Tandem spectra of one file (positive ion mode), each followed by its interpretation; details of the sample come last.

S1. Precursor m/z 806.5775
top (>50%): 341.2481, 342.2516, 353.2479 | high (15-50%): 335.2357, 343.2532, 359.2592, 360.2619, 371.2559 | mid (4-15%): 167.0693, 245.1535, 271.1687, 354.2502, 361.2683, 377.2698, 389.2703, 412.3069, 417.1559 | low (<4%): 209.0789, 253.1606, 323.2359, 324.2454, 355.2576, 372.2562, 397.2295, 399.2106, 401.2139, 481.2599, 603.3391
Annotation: Composition C46H80NO10+; not identified further. Another ion of the same compound would help confirm this. Elutes at 4.9 min.

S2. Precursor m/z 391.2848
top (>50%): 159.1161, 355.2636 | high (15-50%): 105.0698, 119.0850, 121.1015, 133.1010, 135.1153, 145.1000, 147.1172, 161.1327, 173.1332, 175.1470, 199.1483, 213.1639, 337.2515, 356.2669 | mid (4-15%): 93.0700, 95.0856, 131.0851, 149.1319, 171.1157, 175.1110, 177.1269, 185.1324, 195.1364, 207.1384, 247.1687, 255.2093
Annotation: Likely formula C24H38O4 ([M+H]+, ion C24H39O4+). Class: Steroids and steroid derivatives. Elutes at 4.8 min.
Ranked candidates: 0.16 CC(CCC(=O)O)C1CCC2C3CC(=O)C4CC(O)CCC4(C)C3CCC12C as [M+H]+ | 0.06 3beta,7beta-Dihydroxychol-5-en-24-oic Acid, CC(CCC(=O)O)C1CCC2C3C(O)C=C4CC(O)CCC4(C)C3CCC12C as [M+H]+ | 0.04 Muricholic acid, CC(CCC(=O)O)C1CCC2C3C(O)C(O)C4CC(O)CCC4(C)C3CCC12C as [M+H-H2O]+ | 0.04 12alpha-hydroxy-3-oxo-5beta-cholan-24-oate, CC(CCC(=O)O)C1CCC2C3CCC4CC(=O)CCC4(C)C3CC(O)C12C as [M+H]+ | 0.70 other

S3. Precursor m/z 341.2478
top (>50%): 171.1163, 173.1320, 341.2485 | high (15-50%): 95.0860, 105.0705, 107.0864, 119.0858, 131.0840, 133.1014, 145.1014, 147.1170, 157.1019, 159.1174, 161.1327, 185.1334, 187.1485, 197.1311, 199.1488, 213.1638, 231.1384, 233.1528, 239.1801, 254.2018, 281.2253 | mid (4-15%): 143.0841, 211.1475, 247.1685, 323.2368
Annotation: Composition C23H33O2+; not identified further. Class: Steroids and steroid derivatives. Elutes at 4.9 min.

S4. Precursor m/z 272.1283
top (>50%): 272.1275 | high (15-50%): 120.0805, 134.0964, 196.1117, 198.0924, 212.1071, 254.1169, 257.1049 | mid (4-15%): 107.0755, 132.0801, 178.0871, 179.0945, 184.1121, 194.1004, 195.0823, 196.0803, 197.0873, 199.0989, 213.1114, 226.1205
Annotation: Composition C16H18NO3+; not identified further. Elutes at 4.7 min.

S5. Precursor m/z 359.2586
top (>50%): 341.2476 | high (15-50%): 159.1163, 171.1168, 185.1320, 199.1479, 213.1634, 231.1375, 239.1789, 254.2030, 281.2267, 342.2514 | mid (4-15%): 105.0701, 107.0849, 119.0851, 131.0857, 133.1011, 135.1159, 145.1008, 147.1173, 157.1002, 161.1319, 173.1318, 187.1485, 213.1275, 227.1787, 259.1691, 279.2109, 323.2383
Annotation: Composition C23H35O3+; not identified further. Class: Steroids and steroid derivatives. Elutes at 4.9 min.

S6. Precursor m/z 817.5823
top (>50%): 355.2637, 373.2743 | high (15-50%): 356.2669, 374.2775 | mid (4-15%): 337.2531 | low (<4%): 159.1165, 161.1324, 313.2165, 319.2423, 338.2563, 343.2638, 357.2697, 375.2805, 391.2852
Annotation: Composition C48H81O10+; not identified further. Class: Steroids and steroid derivatives. Elutes at 4.8 min.
Ranked candidates for C24H40O5 [2M+H]+: 0.30 cholic acid, CC(CCC(=O)O)C1CCC2C3C(O)CC4CC(O)CCC4(C)C3CC(O)C12C | 0.70 other

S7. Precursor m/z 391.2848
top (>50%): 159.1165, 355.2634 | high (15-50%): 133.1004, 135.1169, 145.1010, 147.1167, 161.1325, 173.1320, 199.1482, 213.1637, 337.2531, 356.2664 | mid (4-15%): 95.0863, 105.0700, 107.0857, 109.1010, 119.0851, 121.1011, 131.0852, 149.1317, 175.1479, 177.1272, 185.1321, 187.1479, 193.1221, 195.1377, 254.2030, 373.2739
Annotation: Fragment formulas: 355.2634 C24H35O2+, 161.1325 C12H17+, 159.1165 C12H15+, 147.1167 C11H15+. Likely formula C24H38O4 ([M+H]+, ion C24H39O4+). Class: Steroids and steroid derivatives. Elutes at 4.8 min.
Ranked candidates: 0.16 CC(CCC(=O)O)C1CCC2C3CC(=O)C4CC(O)CCC4(C)C3CCC12C as [M+H]+ | 0.06 3beta,7beta-Dihydroxychol-5-en-24-oic Acid, CC(CCC(=O)O)C1CCC2C3C(O)C=C4CC(O)CCC4(C)C3CCC12C as [M+H]+ | 0.04 Muricholic acid, CC(CCC(=O)O)C1CCC2C3C(O)C(O)C4CC(O)CCC4(C)C3CCC12C as [M+H-H2O]+ | 0.04 12alpha-hydroxy-3-oxo-5beta-cholan-24-oate, CC(CCC(=O)O)C1CCC2C3CCC4CC(=O)CCC4(C)C3CC(O)C12C as [M+H]+ | 0.70 other

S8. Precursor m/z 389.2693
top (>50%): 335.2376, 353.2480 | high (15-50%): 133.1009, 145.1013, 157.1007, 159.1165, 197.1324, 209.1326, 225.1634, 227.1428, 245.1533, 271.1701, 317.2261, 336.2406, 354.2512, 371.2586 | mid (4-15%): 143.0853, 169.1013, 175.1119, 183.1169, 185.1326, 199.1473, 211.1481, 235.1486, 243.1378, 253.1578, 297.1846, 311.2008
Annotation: Main product ions: 371.2586 C24H35O3+, 353.2480 C24H33O2+, 335.2376 C24H31O+. Composition C24H37O4+; not identified further. Class: Steroids and steroid derivatives. Elutes at 4.9 min.

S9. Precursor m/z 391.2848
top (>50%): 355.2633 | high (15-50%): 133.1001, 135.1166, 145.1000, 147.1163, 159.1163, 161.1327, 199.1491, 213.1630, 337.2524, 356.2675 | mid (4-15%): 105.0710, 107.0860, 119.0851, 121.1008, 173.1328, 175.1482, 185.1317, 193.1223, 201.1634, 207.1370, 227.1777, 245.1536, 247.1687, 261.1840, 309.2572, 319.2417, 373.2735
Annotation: cholic acid, C24H40O5, [M+H-H2O]+, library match (level 2). SMILES OC(=O)CCC(C)C1CCC2C3C(O)CC4CC(O)CCC4(C)C3CC(O)C12C The spectrum does not separate it from 1,3,12-Trihydroxycholan-24-oic acid (CC(CCC(=O)O)C1CCC2C3CCC4CC(O)CC(O)C4(C)C3CC(O)C12C). Class: Lipids and lipid-like molecules > Steroids and steroid derivatives. Elutes at 4.7 min.

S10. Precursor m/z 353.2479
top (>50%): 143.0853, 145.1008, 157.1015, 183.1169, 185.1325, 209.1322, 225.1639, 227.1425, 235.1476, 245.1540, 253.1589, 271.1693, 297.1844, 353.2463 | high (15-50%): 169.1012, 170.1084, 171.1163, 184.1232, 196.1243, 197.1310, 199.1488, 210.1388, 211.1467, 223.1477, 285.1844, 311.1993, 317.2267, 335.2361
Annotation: Composition C24H33O2+; not identified further. Class: Steroids and steroid derivatives. Possibly formed in the source. Elutes at 4.9 min.

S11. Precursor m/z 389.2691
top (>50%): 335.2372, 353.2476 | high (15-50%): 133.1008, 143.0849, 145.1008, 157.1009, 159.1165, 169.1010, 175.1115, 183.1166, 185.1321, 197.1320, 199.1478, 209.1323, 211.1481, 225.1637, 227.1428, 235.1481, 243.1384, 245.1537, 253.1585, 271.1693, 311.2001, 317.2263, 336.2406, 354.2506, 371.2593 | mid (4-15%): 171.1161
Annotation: Composition C24H37O4+; not identified further. Class: Steroids and steroid derivatives. Elutes at 4.9 min.

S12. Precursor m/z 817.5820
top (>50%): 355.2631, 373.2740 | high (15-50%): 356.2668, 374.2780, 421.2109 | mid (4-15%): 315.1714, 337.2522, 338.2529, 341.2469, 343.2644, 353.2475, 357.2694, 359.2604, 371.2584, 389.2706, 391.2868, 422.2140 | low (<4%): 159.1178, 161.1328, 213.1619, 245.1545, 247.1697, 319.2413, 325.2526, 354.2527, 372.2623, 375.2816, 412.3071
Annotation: Composition C48H81O10+; not identified further. Class: Steroids and steroid derivatives. Elutes at 4.8 min.
Ranked candidates for C24H40O5 [2M+H]+: 0.30 cholic acid, CC(CCC(=O)O)C1CCC2C3C(O)CC4CC(O)CCC4(C)C3CC(O)C12C | 0.70 other

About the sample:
Organism: Mus musculus
MS platform: impact
Method: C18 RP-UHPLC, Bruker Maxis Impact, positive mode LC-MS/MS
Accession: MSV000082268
